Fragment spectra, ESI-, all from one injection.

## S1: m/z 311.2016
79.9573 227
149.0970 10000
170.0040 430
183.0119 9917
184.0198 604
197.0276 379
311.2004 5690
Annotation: Likely formula C21H28O2 ([M-H]-, ion C21H27O2-). Class: Benzene and substituted derivatives. RT = 0.9 min CE 35.
Peaks: 311.2004 C21H27O2- (precursor); 149.0970 C10H13O-
Structure candidates for C21H28O2 [M-H]-, most likely first: 4-tert-butyl-2-[(5-tert-butyl-2-hydroxyphenyl)methyl]phenol, CC(C)(C)c1ccc(O)c(Cc2cc(C(C)(C)C)ccc2O)c1, p=0.13; Cc1ccc(C(C)C)c(O)c1Cc1c(C)ccc(C(C)C)c1O, p=0.09; 2-tert-butyl-6-[(3-tert-butyl-2-hydroxyphenyl)methyl]phenol, CC(C)(C)c1cccc(Cc2cccc(C(C)(C)C)c2O)c1O, p=0.05; 4-butan-2-yl-2-[(5-butan-2-yl-2-hydroxyphenyl)methyl]phenol, CCC(C)c1ccc(O)c(Cc2cc(C(C)CC)ccc2O)c1, p=0.04; Cc1cc(Cc2cc(C)c(C(C)C)cc2O)c(O)cc1C(C)C, p=0.03; other, p=0.66

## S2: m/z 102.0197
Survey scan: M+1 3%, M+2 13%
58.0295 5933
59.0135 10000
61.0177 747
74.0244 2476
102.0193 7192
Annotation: Likely formula C3H5NO3 ([M-H]-, ion C3H4NO3-). RT = 5.6 min CE 35.
Peaks: 102.0193 C3H4NO3- (precursor); 74.0244 C2H4NO2- (loss of CO); 59.0135 C2H3O2- (loss of HNCO); 58.0295 C2H4NO- (loss of CO2)
Structure candidates for C3H5NO3 [M-H]-, most likely first: N-formyl-N-hydroxyacetamide, CC(=O)N(O)C=O, p=0.15; N-formylglycine, O=CNCC(=O)O, p=0.09; 3-hydroxy-2-oxopropanamide, NC(=O)C(=O)CO (in silico), p=0.03; other, p=0.73

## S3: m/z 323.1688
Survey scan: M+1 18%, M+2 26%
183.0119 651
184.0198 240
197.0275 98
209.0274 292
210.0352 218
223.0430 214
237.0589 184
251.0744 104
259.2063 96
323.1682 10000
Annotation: Likely formula C18H28O3S ([M-H]-, ion C18H27O3S-). RT = 1.0 min CE 35.
Peaks: 323.1682 C18H27O3S- (precursor); 259.2063 C18H27O- (loss of O2S); 251.0744 C13H15O3S- (loss of C5H12); 237.0589 C12H13O3S- (loss of C6H14); 223.0430 C11H11O3S-; 210.0352 C10H10O3S-•; 209.0274 C10H9O3S-; 197.0275 C9H9O3S-; 184.0198 C8H8O3S-•; 183.0119 C8H7O3S-
Structure candidates for C18H28O3S [M-H]-, most likely first: CCCCCCCC1CCC(C)c2ccc(S(=O)(=O)O)cc21, p=0.16; CCCCCCCCC1CCCc2ccc(S(=O)(=O)O)cc21 (in silico), p=0.03; other, p=0.81

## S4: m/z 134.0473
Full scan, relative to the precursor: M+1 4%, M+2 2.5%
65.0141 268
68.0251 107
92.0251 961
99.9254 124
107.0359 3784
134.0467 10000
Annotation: Composition C5H4N5-; not identified further. RT = 5.7 min CE 35.
Peaks: 134.0467 C5H4N5- (precursor); 107.0359 C4H3N4- (loss of HCN); 92.0251 C4H2N3- (loss of CH2N2); 65.0141 C3HN2- (loss of C2H3N3)

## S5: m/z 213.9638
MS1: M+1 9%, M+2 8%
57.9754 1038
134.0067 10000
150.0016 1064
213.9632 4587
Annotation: Likely formula C7H5NO3S2 ([M-H]-, ion C7H4NO3S2-). RT = 1.0 min CE 35.
Peaks: 213.9632 C7H4NO3S2- (precursor); 150.0016 C7H4NOS- (loss of O2S); 134.0067 C7H4NS- (loss of SO3); 57.9754 CNS-
Structure candidates for C7H5NO3S2 [M-H]-, most likely first: 2-Benzothiazolesulfonic acid, O=S(=O)(O)c1nc2ccccc2s1, p=0.25; other, p=0.75

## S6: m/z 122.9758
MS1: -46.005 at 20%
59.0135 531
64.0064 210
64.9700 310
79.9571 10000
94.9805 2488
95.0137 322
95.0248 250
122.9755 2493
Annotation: Composition C2H3O4S-; not identified further. RT = 3.4 min CE 35.
Peaks: 122.9755 C2H3O4S- (precursor); 94.9805 CH3O3S- (loss of CO); 59.0135 C2H3O2- (loss of O2S)

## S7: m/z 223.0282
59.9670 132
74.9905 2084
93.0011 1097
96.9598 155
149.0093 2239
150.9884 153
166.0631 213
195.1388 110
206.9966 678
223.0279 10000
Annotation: Precursor ion composition C7H11O6S-; no structure assigned. RT = 0.9 min CE 35.
Peaks: 223.0279 C7H11O6S- (precursor); 206.9966 C6H7O6S- (loss of CH4); 149.0093 C4H5O6- (loss of C3H6S); 96.9598 HO4S-; 93.0011 C2H5O2S-; 74.9905 C2H3OS-

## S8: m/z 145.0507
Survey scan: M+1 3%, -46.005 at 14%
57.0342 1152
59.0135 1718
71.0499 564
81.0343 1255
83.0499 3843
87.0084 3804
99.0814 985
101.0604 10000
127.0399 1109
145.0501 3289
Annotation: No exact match. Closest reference: 3-Hydroxyglutaric acid, O=C(O)CC(O)CC(=O)O ([M-H]- 147.0299), shifted by -1.9793 (+CH2 -O). Likely C6H10O4, observed as [M-H]-. Treat the relationship as a lead only. RT = 6.8 min CE 35.
Peaks: 145.0501 C6H9O4- (precursor); 127.0399 C6H7O3- (loss of H2O); 101.0604 C5H9O2- (loss of CO2); 87.0084 C3H3O3- (loss of C3H6O); 83.0499 C5H7O- (loss of CH2O3); 59.0135 C2H3O2- (loss of C4H6O2); 57.0342 C3H5O- (loss of C3H4O3)

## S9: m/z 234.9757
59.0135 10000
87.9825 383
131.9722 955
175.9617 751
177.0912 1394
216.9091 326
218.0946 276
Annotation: Unassigned. RT = 4.3 min CE 35.

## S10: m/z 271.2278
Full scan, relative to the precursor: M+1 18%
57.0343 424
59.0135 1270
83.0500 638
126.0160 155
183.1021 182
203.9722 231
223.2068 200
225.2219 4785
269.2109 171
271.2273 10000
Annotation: Composition C16H31O3-; not identified further. RT = 1.0 min CE 35.
Peaks: 271.2273 C16H31O3- (precursor); 225.2219 C15H29O- (loss of CH2O2); 223.2068 C15H27O- (loss of CH4O2); 83.0500 C5H7O-; 59.0135 C2H3O2-; 57.0343 C3H5O-

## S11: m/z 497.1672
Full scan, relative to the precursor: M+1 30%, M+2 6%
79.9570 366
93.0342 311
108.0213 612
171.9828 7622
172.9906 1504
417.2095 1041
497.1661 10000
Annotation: Likely formula C24H34O7S2 ([M-H]-, ion C24H33O7S2-). RT = 4.7 min CE 35.
Peaks: 497.1661 C24H33O7S2- (precursor); 417.2095 C24H33O4S- (loss of SO3); 172.9906 C6H5O4S-; 171.9828 C6H4O4S-•; 93.0342 C6H5O-
Structure candidates for C24H34O7S2 [M-H]-, most likely first: 4-dodecyl-2-(4-sulfophenoxy)benzenesulfonic acid, CCCCCCCCCCCCc1ccc(S(=O)(=O)O)c(Oc2ccc(S(=O)(=O)O)cc2)c1, p=0.22; 2-dodecyl-4-(4-sulfophenoxy)benzenesulfonic acid, CCCCCCCCCCCCc1cc(Oc2ccc(S(=O)(=O)O)cc2)ccc1S(=O)(=O)O, p=0.07; 2-dodecyl-6-(4-sulfophenoxy)benzenesulfonic acid, CCCCCCCCCCCCc1cccc(Oc2ccc(S(=O)(=O)O)cc2)c1S(=O)(=O)O, p=0.07; 2-dodecyl-3-(2-sulfophenoxy)benzenesulfonic acid, CCCCCCCCCCCCc1c(Oc2ccccc2S(=O)(=O)O)cccc1S(=O)(=O)O, p=0.05; 5-dodecyl-2-(4-sulfophenoxy)benzenesulfonic acid, CCCCCCCCCCCCc1ccc(Oc2ccc(S(=O)(=O)O)cc2)c(S(=O)(=O)O)c1, p=0.04; other, p=0.55

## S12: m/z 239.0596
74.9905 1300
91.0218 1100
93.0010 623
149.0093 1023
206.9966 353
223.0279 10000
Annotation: Best formula C8H16O6S as [M-H]-; not identified further. RT = 0.9 min CE 35.
Peaks: 223.0279 C7H11O6S- (loss of CH4); 149.0093 C4H5O6- (loss of C4H10S); 93.0010 C2H5O2S-; 91.0218 C3H7OS-; 74.9905 C2H3OS-

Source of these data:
Source: Homo sapiens
Acquired on: Thermo Orbitrap Fusion Lumos Tribrid
Material: pre-infusion CD19 CAR-T cells
Clinical group: leukemia
Method: HILIC negative mode
This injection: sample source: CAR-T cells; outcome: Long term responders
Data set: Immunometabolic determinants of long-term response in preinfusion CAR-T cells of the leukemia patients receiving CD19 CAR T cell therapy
